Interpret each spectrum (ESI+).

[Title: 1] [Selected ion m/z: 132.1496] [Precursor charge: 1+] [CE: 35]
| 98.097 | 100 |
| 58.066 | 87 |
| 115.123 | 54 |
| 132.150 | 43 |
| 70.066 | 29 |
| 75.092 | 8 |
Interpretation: C6H17N3, seen as [M+H]+. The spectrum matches Bis(3-aminopropyl)amine, NCCCNCCCN (MSI level 2). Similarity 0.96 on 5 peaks. RT = 32 s.
Fragment ions: 132.150: precursor | 115.123: C6H15N2+ (loss of NH3) | 75.092: C3H11N2+ (loss of C3H7N) | 70.066: C4H8N+ (loss of C2H10N2) | 58.066: C3H8N+ (loss of C3H10N2)

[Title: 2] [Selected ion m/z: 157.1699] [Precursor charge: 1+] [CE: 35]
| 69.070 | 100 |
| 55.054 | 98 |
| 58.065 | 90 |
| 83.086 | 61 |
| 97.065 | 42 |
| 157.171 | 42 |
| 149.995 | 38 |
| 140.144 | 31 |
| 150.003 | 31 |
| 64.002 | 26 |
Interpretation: C9H21N2+; most likely C9H20N2 as [M+H]+. No structure assigned. Class: Organonitrogen compounds. (p = 0.91). RT = 45 s.
Fragment ions: 157.171: precursor | 140.144: C9H18N+ (loss of NH3) | 83.086: C6H11+ (loss of C3H10N2) | 69.070: C5H9+ (loss of C4H12N2) | 58.065: C3H8N+ (loss of C6H13N) | 55.054: C4H7+ (loss of C5H14N2)

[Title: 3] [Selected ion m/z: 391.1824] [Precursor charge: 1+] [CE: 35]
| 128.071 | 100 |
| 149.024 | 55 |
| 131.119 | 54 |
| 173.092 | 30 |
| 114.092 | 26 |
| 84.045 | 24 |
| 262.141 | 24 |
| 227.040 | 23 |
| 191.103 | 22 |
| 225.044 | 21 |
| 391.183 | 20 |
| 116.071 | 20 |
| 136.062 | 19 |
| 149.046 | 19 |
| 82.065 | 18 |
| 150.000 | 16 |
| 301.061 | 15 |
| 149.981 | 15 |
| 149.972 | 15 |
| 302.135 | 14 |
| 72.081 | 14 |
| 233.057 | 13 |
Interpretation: C15H27N4O8+; most likely C15H26N4O8 as [M+H]+. No structure assigned. (p = 0.92). RT = 50 s.
Chance of each structure for C15H26N4O8 [M+H]+: CC(NC(=O)C(CCCC(N)C(=O)O)NC(=O)CCC(N)C(=O)O)C(=O)O 0.28 | alanyl-gamma-glutamyl-meso-diaminopimelic acid, CC(N)C(=O)NC(CCC(=O)NC(CCCC(N)C(=O)O)C(=O)O)C(=O)O 0.24 | other 0.48
Fragment ions: 391.183: precursor | 302.135: C12H20N3O6+ (loss of C3H7NO2) | 262.141: C10H20N3O5+ (loss of C5H7NO3) | 191.103: C7H15N2O4+ | 173.092: C7H13N2O3+ | 149.024: C8H5O3+ | 131.119: C6H15N2O+ | 128.071: C6H10NO2+ | 116.071: C5H10NO2+ | 114.092: C6H12NO+ | 84.045: C4H6NO+ | 82.065: C5H8N+ | 72.081: C4H10N+

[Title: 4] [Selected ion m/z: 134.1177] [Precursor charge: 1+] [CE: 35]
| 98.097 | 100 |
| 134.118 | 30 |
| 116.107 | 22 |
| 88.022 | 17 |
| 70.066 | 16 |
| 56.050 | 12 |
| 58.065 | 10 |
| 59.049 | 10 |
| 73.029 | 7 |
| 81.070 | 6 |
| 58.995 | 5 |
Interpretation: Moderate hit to Diisopropanolamine, CC(O)CNCC(C)O; C6H15NO2 as [M+H]+. The formula is firmer than the structure. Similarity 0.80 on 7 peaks. RT = 51 s.
Fragment ions: 134.118: precursor | 116.107: C6H14NO+ (loss of H2O) | 98.097: C6H12N+ (loss of 2 H2O) | 81.070: C6H9+ (loss of 2 H2O + NH3) | 70.066: C4H8N+ (loss of C2H8O2) | 59.049: C3H7O+ (loss of C3H9NO) | 58.065: C3H8N+ (loss of C3H8O2) | 56.050: C3H6N+ (loss of C3H10O2)

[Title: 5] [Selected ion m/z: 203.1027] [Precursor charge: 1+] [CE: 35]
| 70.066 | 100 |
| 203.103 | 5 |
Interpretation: Ion formula C8H15N2O4+; adduct and structure open. Class: Carboxylic acids and derivatives. (p = 0.96). RT = 52 s.
Fragment ions: 203.103: precursor | 70.066: C4H8N+ (loss of C4H7NO4)

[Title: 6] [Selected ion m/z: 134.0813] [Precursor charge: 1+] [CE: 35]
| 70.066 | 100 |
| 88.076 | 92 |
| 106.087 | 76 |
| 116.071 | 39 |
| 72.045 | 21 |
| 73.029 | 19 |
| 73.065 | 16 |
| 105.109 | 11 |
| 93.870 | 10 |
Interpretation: Putatively N,N-Bis(2-hydroxyethyl)formamide (C5H11NO3, [M+H]+): O=CN(CCO)CCO. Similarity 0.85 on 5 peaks. RT = 68 s.
Fragment ions: 116.071: C5H10NO2+ (loss of H2O) | 106.087: C4H12NO2+ (loss of CO) | 88.076: C4H10NO+ (loss of CH2O2) | 72.045: C3H6NO+ (loss of C2H6O2) | 70.066: C4H8N+ (loss of CH2O2 + H2O)

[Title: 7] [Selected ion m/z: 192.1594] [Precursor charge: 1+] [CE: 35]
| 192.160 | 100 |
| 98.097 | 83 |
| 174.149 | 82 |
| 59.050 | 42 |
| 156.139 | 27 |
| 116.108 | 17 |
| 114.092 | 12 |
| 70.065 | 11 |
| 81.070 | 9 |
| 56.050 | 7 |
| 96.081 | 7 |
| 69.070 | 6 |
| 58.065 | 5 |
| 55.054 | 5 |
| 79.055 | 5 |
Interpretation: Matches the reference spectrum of Triisopropanolamine. Formula C9H21NO3, ion [M+H]+, structure CC(O)CN(CC(C)O)CC(C)O. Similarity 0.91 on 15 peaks. RT = 71 s.
Fragment ions: 192.160: precursor | 174.149: C9H20NO2+ (loss of H2O) | 156.139: C9H18NO+ (loss of 2 H2O) | 116.108: C6H14NO+ (loss of C3H8O2) | 114.092: C6H12NO+ (loss of C3H10O2) | 98.097: C6H12N+ (loss of C3H10O3) | 96.081: C6H10N+ (loss of C3H12O3) | 81.070: C6H9+ (loss of C3H13NO3) | 79.055: C6H7+ (loss of C3H15NO3) | 70.065: C4H8N+ (loss of C5H14O3) | 69.070: C5H9+ (loss of C4H13NO3) | 59.050: C3H7O+ (loss of C6H15NO2) | 58.065: C3H8N+ (loss of C6H14O3) | 56.050: C3H6N+ (loss of C6H16O3) | 55.054: C4H7+ (loss of C5H15NO3)

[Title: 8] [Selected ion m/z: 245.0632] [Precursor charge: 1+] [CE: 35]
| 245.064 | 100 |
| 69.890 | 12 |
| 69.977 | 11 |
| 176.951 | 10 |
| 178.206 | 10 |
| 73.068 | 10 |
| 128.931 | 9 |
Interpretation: Not annotated. RT = 75 s

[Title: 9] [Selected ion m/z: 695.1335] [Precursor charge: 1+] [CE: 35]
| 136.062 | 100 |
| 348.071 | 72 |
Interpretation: Ion formula C20H29N10O14P2+; adduct and structure open. (p = 0.99). RT = 75 s.
Fragment ions: 136.062: C5H6N5+

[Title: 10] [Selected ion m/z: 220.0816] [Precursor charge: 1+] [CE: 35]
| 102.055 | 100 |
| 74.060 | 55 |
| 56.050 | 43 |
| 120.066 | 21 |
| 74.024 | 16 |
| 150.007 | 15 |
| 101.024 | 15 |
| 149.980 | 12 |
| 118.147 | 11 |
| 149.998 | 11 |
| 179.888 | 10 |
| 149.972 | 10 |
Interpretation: Tentative: O-succinyl-homoserine (C8H13NO6, [M+H]+), NC(CCOC(=O)CCC(=O)O)C(=O)O, or a close isomer. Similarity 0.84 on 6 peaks. RT = 86 s.
Fragment ions: 120.066: C4H10NO3+ (loss of C4H4O3) | 102.055: C4H8NO2+ (loss of C4H6O4) | 101.024: C4H5O3+ (loss of C4H9NO3) | 74.060: C3H8NO+ (loss of C5H6O5) | 74.024: C2H4NO2+ (loss of C6H10O4) | 56.050: C3H6N+ (loss of C5H8O6)

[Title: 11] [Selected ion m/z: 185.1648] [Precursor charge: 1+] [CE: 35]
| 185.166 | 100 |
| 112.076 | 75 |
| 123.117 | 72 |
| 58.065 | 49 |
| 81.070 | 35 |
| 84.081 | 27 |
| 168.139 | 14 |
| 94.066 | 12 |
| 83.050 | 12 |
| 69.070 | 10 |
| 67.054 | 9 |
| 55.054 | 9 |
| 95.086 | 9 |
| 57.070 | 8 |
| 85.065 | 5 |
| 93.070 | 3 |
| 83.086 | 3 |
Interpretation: Ion formula C10H21N2O+; adduct and structure open. (p = 0.95). RT = 166 s.
Fragment ions: 185.166: precursor | 168.139: C10H18NO+ (loss of NH3) | 123.117: C9H15+ (loss of CH6N2O) | 112.076: C6H10NO+ (loss of C4H11N) | 95.086: C7H11+ (loss of C3H10N2O) | 94.066: C6H8N+ (loss of C4H13NO) | 93.070: C7H9+ (loss of C3H12N2O) | 85.065: C5H9O+ (loss of C5H12N2) | 84.081: C5H10N+ (loss of C5H11NO) | 83.086: C6H11+ (loss of C4H10N2O) | 83.050: C5H7O+ (loss of C5H14N2) | 81.070: C6H9+ (loss of C4H12N2O) | 69.070: C5H9+ (loss of C5H12N2O) | 67.054: C5H7+ (loss of C5H14N2O) | 58.065: C3H8N+ (loss of C7H13NO) | 57.070: C4H9+ (loss of C6H12N2O) | 55.054: C4H7+ (loss of C6H14N2O)

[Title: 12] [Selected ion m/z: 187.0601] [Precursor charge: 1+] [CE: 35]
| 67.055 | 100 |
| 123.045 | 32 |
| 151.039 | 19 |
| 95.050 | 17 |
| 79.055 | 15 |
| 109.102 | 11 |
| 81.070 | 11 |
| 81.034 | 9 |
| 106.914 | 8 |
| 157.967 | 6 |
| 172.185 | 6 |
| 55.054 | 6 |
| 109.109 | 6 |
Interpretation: C8H11O5+; most likely C8H10O5 as [M+H]+. No structure assigned. (p = 0.96). RT = 300 s.
Chance of each structure for C8H10O5 [M+H]+: Endothall, O=C(O)C1C2CCC(O2)C1C(=O)O 0.35 | 2-hydroxy-3-(2-methylidenecyclopropyl)butanedioic acid, C=C1CC1C(C(=O)O)C(O)C(=O)O 0.05 | 3-(2-hydroxy-4-methyl-5-oxo-2H-furan-3-yl)propanoic acid, CC1=C(CCC(=O)O)C(O)OC1=O 0.04 | other 0.56
Fragment ions: 151.039: C8H7O3+ (loss of 2 H2O) | 123.045: C7H7O2+ (loss of CH2O2 + H2O) | 95.050: C6H7O+ (loss of C2H4O4) | 81.070: C6H9+ (loss of C2H2O5) | 81.034: C5H5O+ (loss of C3H6O4) | 79.055: C6H7+ (loss of C2H4O5) | 67.055: C5H7+ (loss of C3H4O5) | 55.054: C4H7+ (loss of C4H4O5)

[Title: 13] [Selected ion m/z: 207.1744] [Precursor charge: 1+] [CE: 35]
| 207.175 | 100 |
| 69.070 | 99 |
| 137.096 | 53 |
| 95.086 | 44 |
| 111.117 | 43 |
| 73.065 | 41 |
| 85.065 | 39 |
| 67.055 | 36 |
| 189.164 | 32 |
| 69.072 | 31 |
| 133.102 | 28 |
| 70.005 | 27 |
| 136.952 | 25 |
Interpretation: Ion formula C14H23O+; adduct and structure open. (p = 1.00). RT = 344 s.
Fragment ions: 207.175: precursor | 189.164: C14H21+ (loss of H2O) | 137.096: C9H13O+ (loss of C5H10) | 133.102: C10H13+ (loss of C4H10O) | 111.117: C8H15+ (loss of C6H8O) | 95.086: C7H11+ (loss of C7H12O) | 85.065: C5H9O+ (loss of C9H14) | 73.065: C4H9O+ (loss of C10H14) | 69.070: C5H9+ (loss of C9H14O) | 67.055: C5H7+ (loss of C9H16O)

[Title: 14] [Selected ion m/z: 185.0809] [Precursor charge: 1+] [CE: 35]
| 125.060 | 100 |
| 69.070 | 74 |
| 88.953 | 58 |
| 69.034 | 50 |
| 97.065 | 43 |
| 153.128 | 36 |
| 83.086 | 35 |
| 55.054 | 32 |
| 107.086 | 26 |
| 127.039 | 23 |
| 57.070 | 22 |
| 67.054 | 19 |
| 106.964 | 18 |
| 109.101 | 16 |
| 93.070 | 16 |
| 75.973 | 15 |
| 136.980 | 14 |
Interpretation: Ion formula C9H13O4+; adduct and structure open. (p = 1.00). RT = 367 s.
Fragment ions: 127.039: C6H7O3+ (loss of C3H6O) | 125.060: C7H9O2+ (loss of C2H4O2) | 107.086: C8H11+ (loss of CH2O4) | 97.065: C6H9O+ (loss of C3H4O3) | 93.070: C7H9+ (loss of C2H4O4) | 83.086: C6H11+ (loss of C3H2O4) | 69.070: C5H9+ (loss of C4H4O4) | 69.034: C4H5O+ (loss of C5H8O3) | 67.054: C5H7+ (loss of C4H6O4) | 57.070: C4H9+ (loss of C5H4O4) | 55.054: C4H7+ (loss of C5H6O4)

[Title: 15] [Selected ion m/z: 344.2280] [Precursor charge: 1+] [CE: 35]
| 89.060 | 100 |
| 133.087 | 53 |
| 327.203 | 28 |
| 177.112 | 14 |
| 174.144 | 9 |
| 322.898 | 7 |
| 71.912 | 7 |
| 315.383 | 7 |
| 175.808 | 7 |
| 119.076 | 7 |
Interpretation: C14H30O8, seen as [M+NH4]+; assigned to heptaethylene glycol, OCCOCCOCCOCCOCCOCCOCCO. Class: Organooxygen compounds. (p = 0.93). RT = 397 s.
Chance of each structure for C14H30O8 [M+NH4]+: heptaethylene glycol, OCCOCCOCCOCCOCCOCCOCCO 0.93 | other 0.07
Fragment ions: 327.203: C14H31O8+ (loss of NH3) | 177.112: C8H17O4+ from *CCOCCOCCOCCO | 133.087: C6H13O3+ from *CCOCCOCCO | 89.060: C4H9O2+ from *CCOCCO

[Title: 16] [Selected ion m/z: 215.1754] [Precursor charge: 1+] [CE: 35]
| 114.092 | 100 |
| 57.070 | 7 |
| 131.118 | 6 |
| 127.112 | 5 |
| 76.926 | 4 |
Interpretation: C11H23N2O2+; most likely C11H22N2O2 as [M+H]+. No structure assigned. Class: Fatty Acyls. (p = 0.96). RT = 449 s.
Chance of each structure for C11H22N2O2 [M+H]+: 6-(pentanoylamino)hexanamide, CCCCC(=O)NCCCCCC(N)=O 0.43 | other 0.57
Fragment ions: 131.118: C6H15N2O+ (loss of C5H8O) | 127.112: C8H15O+ (loss of C3H8N2O) | 114.092: C6H12NO+ (loss of C5H11NO) | 57.070: C4H9+ (loss of C7H14N2O2)

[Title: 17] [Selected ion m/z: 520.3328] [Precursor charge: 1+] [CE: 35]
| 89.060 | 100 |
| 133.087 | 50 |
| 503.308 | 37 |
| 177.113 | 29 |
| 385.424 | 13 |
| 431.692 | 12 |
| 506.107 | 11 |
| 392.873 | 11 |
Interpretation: C22H46O12, seen as [M+NH4]+; assigned to undecaethylene glycol, OCCOCCOCCOCCOCCOCCOCCOCCOCCOCCOCCO. Class: Organooxygen compounds. (p = 0.92). RT = 461 s.
Chance of each structure for C22H46O12 [M+NH4]+: undecaethylene glycol, OCCOCCOCCOCCOCCOCCOCCOCCOCCOCCOCCO 0.92 | other 0.08
Fragment ions: 503.308: C22H47O12+ (loss of NH3) | 177.113: C8H17O4+ from *CCOCCOCCOCCO | 133.087: C6H13O3+ from *CCOCCOCCO | 89.060: C4H9O2+ from *CCOCCO

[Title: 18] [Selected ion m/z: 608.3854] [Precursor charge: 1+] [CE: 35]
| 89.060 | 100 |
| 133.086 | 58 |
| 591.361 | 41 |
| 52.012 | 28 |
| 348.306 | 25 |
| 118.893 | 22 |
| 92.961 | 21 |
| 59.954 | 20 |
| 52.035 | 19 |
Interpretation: C26H54O14, seen as [M+NH4]+; assigned to HO-PEG13-OH, OCCOCCOCCOCCOCCOCCOCCOCCOCCOCCOCCOCCOCCO. Class: Organooxygen compounds. (p = 0.94). RT = 477 s.
Chance of each structure for C26H54O14 [M+NH4]+: HO-PEG13-OH, OCCOCCOCCOCCOCCOCCOCCOCCOCCOCCOCCOCCOCCO 0.94 | other 0.06
Fragment ions: 591.361: C26H55O14+ (loss of NH3) | 133.086: C6H13O3+ from *CCOCCOCCO | 89.060: C4H9O2+ from *CCOCCO

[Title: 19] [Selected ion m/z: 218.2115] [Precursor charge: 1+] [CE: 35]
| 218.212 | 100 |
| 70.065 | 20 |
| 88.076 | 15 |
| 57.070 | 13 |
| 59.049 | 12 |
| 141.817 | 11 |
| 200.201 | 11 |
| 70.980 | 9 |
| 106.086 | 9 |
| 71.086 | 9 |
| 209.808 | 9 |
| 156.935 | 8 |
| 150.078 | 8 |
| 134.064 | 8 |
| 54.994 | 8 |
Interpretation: Ion formula C12H28NO2+; adduct and structure open. (p = 0.97). RT = 490 s.
Chance of each structure: 2-[2-hydroxyethyl(octyl)amino]ethanol, CCCCCCCCN(CCO)CCO as [M+H]+ 0.13 | Dodecanoic acid, CCCCCCCCCCCC(=O)O as [M+NH4]+ 0.06 | other 0.81
Fragment ions: 218.212: precursor | 200.201: C12H26NO+ (loss of H2O) | 106.086: C4H12NO2+ (loss of C8H16) | 88.076: C4H10NO+ (loss of C8H18O) | 71.086: C5H11+ (loss of C7H17NO2) | 70.065: C4H8N+ (loss of C8H20O2) | 59.049: C3H7O+ (loss of C9H21NO) | 57.070: C4H9+ (loss of C8H19NO2)

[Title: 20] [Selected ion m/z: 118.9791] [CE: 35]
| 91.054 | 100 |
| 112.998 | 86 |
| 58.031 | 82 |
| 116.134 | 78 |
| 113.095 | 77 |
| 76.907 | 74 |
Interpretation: Unknown. RT = 504 s

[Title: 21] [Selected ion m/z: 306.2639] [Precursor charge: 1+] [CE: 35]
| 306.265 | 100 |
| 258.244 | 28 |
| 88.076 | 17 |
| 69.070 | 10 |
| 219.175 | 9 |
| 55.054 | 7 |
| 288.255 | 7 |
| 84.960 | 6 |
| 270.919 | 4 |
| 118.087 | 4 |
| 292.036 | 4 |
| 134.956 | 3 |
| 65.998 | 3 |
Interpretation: Ion formula probably C16H36NO4+. (p = 0.60). RT = 509 s.
Fragment ions: 306.265: precursor | 288.255: C16H34NO3+ (loss of H2O) | 258.244: C15H32NO2+ (loss of CH4O2) | 118.087: C5H12NO2+ (loss of C11H24O2) | 88.076: C4H10NO+ | 69.070: C5H9+ | 55.054: C4H7+

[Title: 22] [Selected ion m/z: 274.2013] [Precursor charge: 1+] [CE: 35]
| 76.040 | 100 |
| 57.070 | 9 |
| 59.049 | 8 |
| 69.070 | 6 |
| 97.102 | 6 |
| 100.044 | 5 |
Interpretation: Ion formula C14H28NO4+; adduct and structure open. Class: Carboxylic acids and derivatives. (p = 1.00). RT = 555 s.
Fragment ions: 97.102: C7H13+ (loss of C7H15NO4) | 76.040: C2H6NO2+ (loss of C12H22O2) | 69.070: C5H9+ | 59.049: C3H7O+ | 57.070: C4H9+

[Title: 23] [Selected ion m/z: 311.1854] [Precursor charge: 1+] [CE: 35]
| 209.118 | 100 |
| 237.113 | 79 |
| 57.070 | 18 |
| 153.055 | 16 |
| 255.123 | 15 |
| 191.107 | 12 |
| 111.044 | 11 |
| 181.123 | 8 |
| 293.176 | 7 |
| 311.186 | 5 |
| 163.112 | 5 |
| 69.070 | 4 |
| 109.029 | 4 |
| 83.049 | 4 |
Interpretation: C17H27O5+; most likely C17H26O5 as [M+H]+. No structure assigned. (p = 0.89). RT = 574 s.
Fragment ions: 311.186: precursor | 293.176: C17H25O4+ (loss of H2O) | 255.123: C13H19O5+ (loss of C4H8) | 237.113: C13H17O4+ (loss of C4H10O) | 209.118: C12H17O3+ (loss of C5H10O2) | 191.107: C12H15O2+ (loss of C5H12O3) | 181.123: C11H17O2+ (loss of C6H10O3) | 163.112: C11H15O+ (loss of C6H12O4) | 153.055: C8H9O3+ (loss of C9H18O2) | 111.044: C6H7O2+ | 109.029: C6H5O2+ | 83.049: C5H7O+ | 69.070: C5H9+ | 57.070: C4H9+

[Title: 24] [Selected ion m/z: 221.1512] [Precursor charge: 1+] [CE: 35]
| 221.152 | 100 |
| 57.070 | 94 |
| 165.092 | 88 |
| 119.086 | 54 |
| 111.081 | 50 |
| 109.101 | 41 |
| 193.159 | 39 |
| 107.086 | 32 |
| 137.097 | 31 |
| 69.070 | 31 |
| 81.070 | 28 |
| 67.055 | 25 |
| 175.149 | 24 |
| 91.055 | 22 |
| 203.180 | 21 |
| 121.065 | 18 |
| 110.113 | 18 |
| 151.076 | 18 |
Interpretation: Ion formula C12H22NaO2+; adduct and structure open. This ion alone may not settle the call. (p = 0.98). RT = 597 s.
Fragment ions: 221.152: precursor | 137.097: C9H13O+ (loss of C3H9NaO) | 119.086: C9H11+ (loss of C3H11NaO2) | 111.081: C7H11O+ (loss of C5H11NaO) | 109.101: C8H13+ (loss of C4H9NaO2) | 107.086: C8H11+ (loss of C4H11NaO2) | 91.055: C7H7+ (loss of C5H15NaO2) | 81.070: C6H9+ (loss of C6H13NaO2) | 69.070: C5H9+ (loss of C7H13NaO2) | 67.055: C5H7+ (loss of C7H15NaO2) | 57.070: C4H9+ (loss of C8H13NaO2)

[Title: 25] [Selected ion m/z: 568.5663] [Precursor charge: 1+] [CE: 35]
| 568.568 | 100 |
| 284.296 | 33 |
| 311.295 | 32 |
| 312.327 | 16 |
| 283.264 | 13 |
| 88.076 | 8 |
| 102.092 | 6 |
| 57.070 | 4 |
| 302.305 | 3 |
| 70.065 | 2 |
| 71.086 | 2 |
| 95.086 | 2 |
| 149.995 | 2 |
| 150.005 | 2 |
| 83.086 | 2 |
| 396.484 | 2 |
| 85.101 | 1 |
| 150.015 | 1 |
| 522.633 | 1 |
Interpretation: Ion formula C36H74NO3+; adduct and structure open. Class: Fatty Acyls. (p = 0.99). RT = 598 s.
Fragment ions: 568.568: precursor | 312.327: C20H42NO+ | 311.295: C20H39O2+ | 284.296: C18H38NO+ | 283.264: C18H35O2+ | 95.086: C7H11+ | 85.101: C6H13+ | 83.086: C6H11+ | 71.086: C5H11+ | 57.070: C4H9+

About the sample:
Source: Vibrio cholerae
Mass spectrometer: Thermo Fusion Orbitrap
Study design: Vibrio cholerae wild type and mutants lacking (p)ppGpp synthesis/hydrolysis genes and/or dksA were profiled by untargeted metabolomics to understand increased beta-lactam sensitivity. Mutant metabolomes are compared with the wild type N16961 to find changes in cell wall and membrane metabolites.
Strain: N16961 background
Method: rp pos
Material: bacterial cells
This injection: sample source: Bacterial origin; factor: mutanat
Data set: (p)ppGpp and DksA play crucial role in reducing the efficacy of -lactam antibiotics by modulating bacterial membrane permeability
